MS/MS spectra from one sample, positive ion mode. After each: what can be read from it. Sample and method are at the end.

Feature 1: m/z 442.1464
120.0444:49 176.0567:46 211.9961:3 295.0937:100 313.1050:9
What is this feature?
Best structure, with high confidence: folic acid, Nc1nc(=O)c2nc(CNc3ccc(C(=O)NC(CCC(=O)O)C(=O)O)cc3)cnc2[nH]1 (C19H19N7O6, [M+H]+). tR 11.9 min. Energy setting: 40.
Structure candidates for C19H19N7O6 [M+H]+, most likely first: folic acid, Nc1nc(=O)c2nc(CNc3ccc(C(=O)NC(CCC(=O)O)C(=O)O)cc3)cnc2[nH]1: 98% | something else: 2%
Peaks: 120.0444 = C7H6NO+ | 176.0567 = C7H6N5O+ | 313.1050 = C14H13N6O3+

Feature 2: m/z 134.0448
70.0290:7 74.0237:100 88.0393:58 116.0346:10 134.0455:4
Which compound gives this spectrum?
Best structure, with high confidence: Aspartic acid, NC(CC(=O)O)C(=O)O (C4H7NO4, [M+H]+). tR 11.5 min. Energy setting: 40.
Structure candidates for C4H7NO4 [M+H]+, most likely first: Aspartic acid, NC(CC(=O)O)C(=O)O: 97% | something else: 3%
Peaks: 70.0290 = C3H4NO+ | 74.0237 = C2H4NO2+ | 88.0393 = C3H6NO2+ | 116.0346 = C4H6NO3+ | 134.0455 = precursor

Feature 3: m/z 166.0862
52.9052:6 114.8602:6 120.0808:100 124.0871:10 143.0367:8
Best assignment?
Ion C9H12NO2+, likely [M+H]+ of C9H11NO2; structure open. tR 11.9 min. Energy setting: 40.
Structure candidates for C9H11NO2 [M+H]+, most likely first: Phenylalanine, NC(Cc1ccccc1)C(=O)O: 30% | something else: 70%
Peaks: 120.0808 = C8H10N+

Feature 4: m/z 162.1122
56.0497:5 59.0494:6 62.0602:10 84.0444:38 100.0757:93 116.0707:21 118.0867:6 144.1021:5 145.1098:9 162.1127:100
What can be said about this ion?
Ion formula C7H16NO3+; adduct and structure open. tR 8.2 min. Energy setting: 40.
Peaks: 56.0497 = C3H6N+ | 59.0494 = C3H7O+ | 62.0602 = C2H8NO+ | 84.0444 = C4H6NO+ | 100.0757 = C5H10NO+ | 116.0707 = C5H10NO2+ | 118.0867 = C5H12NO2+ | 144.1021 = C7H14NO2+ | 162.1127 = precursor

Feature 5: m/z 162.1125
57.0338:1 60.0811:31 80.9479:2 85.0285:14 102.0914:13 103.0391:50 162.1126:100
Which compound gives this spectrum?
Ion formula C7H16NO3+; adduct and structure open. tR 9.9 min. Energy setting: 40.
Peaks: 60.0811 = C3H10N+ | 85.0285 = C4H5O2+ | 102.0914 = C5H12NO+ | 103.0391 = C4H7O3+ | 162.1126 = precursor

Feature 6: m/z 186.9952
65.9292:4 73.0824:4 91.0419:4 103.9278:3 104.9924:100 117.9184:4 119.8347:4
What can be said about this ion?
No annotation. tR 10.9 min. Energy setting: 40.

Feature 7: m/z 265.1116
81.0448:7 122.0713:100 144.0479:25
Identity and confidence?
Ion formula C12H17N4OS+; adduct and structure open. tR 8.5 min. Energy setting: 40.
Peaks: 81.0448 = C4H5N2+ | 122.0713 = C6H8N3+ | 144.0479 = C6H10NOS+

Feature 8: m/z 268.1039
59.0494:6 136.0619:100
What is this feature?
Ion formula C10H14N5O4+; adduct and structure open. tR 6.6 min. Energy setting: 40.
Structure candidates for C10H13N5O4 [M+H]+, most likely first: Adenosine, Nc1ncnc2c1ncn2C1OC(CO)C(O)C1O: 34% | 2-(hydroxymethyl)-5-(2-imino-1H-purin-9-yl)oxolane-3,4-diol, N=c1nc2c(c[nH]1)ncn2C1OC(CO)C(O)C1O: 5% | something else: 61%
Peaks: 59.0494 = C3H7O+ | 136.0619 = C5H6N5+

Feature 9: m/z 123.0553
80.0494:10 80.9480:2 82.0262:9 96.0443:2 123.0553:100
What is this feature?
Ion formula C6H7N2O+; adduct and structure open. tR 10.3 min. Energy setting: 40.
Peaks: 80.0494 = C5H6N+ | 96.0443 = C5H6NO+ | 123.0553 = precursor

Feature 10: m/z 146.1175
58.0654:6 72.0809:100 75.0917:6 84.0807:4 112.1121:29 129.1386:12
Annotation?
Ion formula C7H16NO2+; adduct and structure open. Likely class: Carboxylic acids and derivatives. tR 5.6 min. Energy setting: 40.
Peaks: 58.0654 = C3H8N+ | 72.0809 = C4H10N+

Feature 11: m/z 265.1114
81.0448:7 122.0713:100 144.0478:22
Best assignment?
Ion formula C12H17N4OS+; adduct and structure open. Likely class: Diazines. tR 8.1 min. Energy setting: 40.
Peaks: 81.0448 = C4H5N2+ | 122.0713 = C6H8N3+ | 144.0478 = C6H10NOS+

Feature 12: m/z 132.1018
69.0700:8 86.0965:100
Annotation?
Ion C6H14NO2+, likely [M+H]+ of C6H13NO2; structure open. tR 8.8 min. Energy setting: 40.
Structure candidates for C6H13NO2 [M+H]+, most likely first: Leucine, CC(C)CC(N)C(=O)O: 14% | Isoleucine, CCC(C)C(N)C(=O)O: 10% | CCCC(C)(N)C(=O)O: 4% | Norleucine, CCCCC(N)C(=O)O: 4% | something else: 68%
Peaks: 69.0700 = C5H9+ | 86.0965 = C5H12N+

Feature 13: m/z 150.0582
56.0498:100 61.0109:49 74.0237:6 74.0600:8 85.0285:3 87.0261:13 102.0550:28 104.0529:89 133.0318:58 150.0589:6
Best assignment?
[M+H]+ of Methionine (C5H11NO2S); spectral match. CSCCC(N)C(=O)O. tR 8.1 min. Energy setting: 40.
Peaks: 56.0498 = C3H6N+ | 61.0109 = C2H5S+ | 74.0237 = C2H4NO2+ | 74.0600 = C3H8NO+ | 85.0285 = C4H5O2+ | 87.0261 = C4H7S+ | 102.0550 = C4H8NO2+ | 104.0529 = C4H10NS+ | 133.0318 = C5H9O2S+ | 150.0589 = precursor

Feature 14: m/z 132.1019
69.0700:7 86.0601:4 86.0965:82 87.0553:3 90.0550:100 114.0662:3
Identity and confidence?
Ion C6H14NO2+, likely [M+H]+ of C6H13NO2; structure open. Likely class: Carboxylic acids and derivatives. tR 9.8 min. Energy setting: 40.
Structure candidates for C6H13NO2 [M+H]+, most likely first: Leucine, CC(C)CC(N)C(=O)O: 27% | Isoleucine, CCC(C)C(N)C(=O)O: 6% | something else: 67%
Peaks: 69.0700 = C5H9+ | 86.0601 = C4H8NO+ | 86.0965 = C5H12N+ | 90.0550 = C3H8NO2+

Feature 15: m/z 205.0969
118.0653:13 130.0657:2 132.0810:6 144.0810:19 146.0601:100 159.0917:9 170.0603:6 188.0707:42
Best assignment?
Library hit: Tryptophan; C11H12N2O2; [M+H]+; NC(Cc1c[nH]c2ccccc12)C(=O)O. tR 7.4 min. Energy setting: 40.
Peaks: 118.0653 = C8H8N+ | 130.0657 = C9H8N+ indolylmethyl (quinolinium) | 132.0810 = C9H10N+ | 144.0810 = C10H10N+ | 146.0601 = C9H8NO+ | 159.0917 = C10H11N2+ tryptophan immonium | 170.0603 = C11H8NO+ | 188.0707 = C11H10NO2+

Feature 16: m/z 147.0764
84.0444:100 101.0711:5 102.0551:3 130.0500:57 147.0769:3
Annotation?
Best structure, with high confidence: Glutamine, NC(=O)CCC(N)C(=O)O (C5H10N2O3, [M+H]+). Likely class: Carboxylic acids and derivatives. tR 10.5 min. Energy setting: 40.
Structure candidates for C5H10N2O3 [M+H]+, most likely first: Glutamine, NC(=O)CCC(N)C(=O)O: 91% | something else: 9%
Peaks: 84.0444 = C4H6NO+ | 101.0711 = C4H9N2O+ | 130.0500 = C5H8NO3+ | 147.0769 = precursor

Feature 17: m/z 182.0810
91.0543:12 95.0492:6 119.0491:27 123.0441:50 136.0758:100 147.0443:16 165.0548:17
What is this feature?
Neutral formula C9H11NO3 ([M+H]+); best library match Tyrosine, SMILES NC(Cc1ccc(O)cc1)C(=O)O. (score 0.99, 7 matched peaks). tR 8.4 min. Energy setting: 40.
Peaks: 91.0543 = C7H7+ | 95.0492 = C6H7O+ | 119.0491 = C8H7O+ | 123.0441 = C7H7O2+ | 136.0758 = C8H10NO+ | 147.0443 = C9H7O2+ | 165.0548 = C9H9O3+

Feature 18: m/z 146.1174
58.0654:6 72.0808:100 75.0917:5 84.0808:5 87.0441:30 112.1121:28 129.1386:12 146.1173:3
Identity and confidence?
Ion formula C7H16NO2+; adduct and structure open. tR 6.3 min. Energy setting: 40.
Peaks: 58.0654 = C3H8N+ | 72.0808 = C4H10N+ | 84.0808 = C5H10N+ | 87.0441 = C4H7O2+ | 146.1173 = precursor

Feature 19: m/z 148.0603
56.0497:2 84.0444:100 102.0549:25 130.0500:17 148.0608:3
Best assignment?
[M+H]+, C5H9NO4, NC(CCC(=O)O)C(=O)O, glutamic acid [level 2]. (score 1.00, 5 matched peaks). tR 11.4 min. Energy setting: 40.
Peaks: 56.0497 = C3H6N+ | 84.0444 = C4H6NO+ | 102.0549 = C4H8NO2+ | 130.0500 = C5H8NO3+ | 148.0608 = precursor

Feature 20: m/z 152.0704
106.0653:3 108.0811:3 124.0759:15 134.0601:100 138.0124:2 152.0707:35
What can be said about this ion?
Ion C8H10NO2+, likely [M+H]+ of C8H9NO2; structure open. tR 6.8 min. Energy setting: 40.
Structure candidates, most likely first: N-Methylanthranilic Acid, CNc1ccccc1C(=O)O as [M+H]+: 36% | pyridoxine, Cc1ncc(CO)c(CO)c1O as [M+H-H2O]+: 8% | 2-Amino-3-methylbenzoic acid, Cc1cccc(C(=O)O)c1N as [M+H]+: 3% | something else: 53%
Peaks: 124.0759 = C7H10NO+ | 134.0601 = C8H8NO+ | 152.0707 = precursor

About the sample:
Species: Mus musculus
Instrument: Thermo Q Exactive Plus Orbitrap
Preparation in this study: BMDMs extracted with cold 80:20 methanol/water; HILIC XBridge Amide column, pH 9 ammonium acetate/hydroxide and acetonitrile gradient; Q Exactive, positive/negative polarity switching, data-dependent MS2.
Treatment: untreated
Genotype: wild type
Material: bone marrow-derived macrophages
Run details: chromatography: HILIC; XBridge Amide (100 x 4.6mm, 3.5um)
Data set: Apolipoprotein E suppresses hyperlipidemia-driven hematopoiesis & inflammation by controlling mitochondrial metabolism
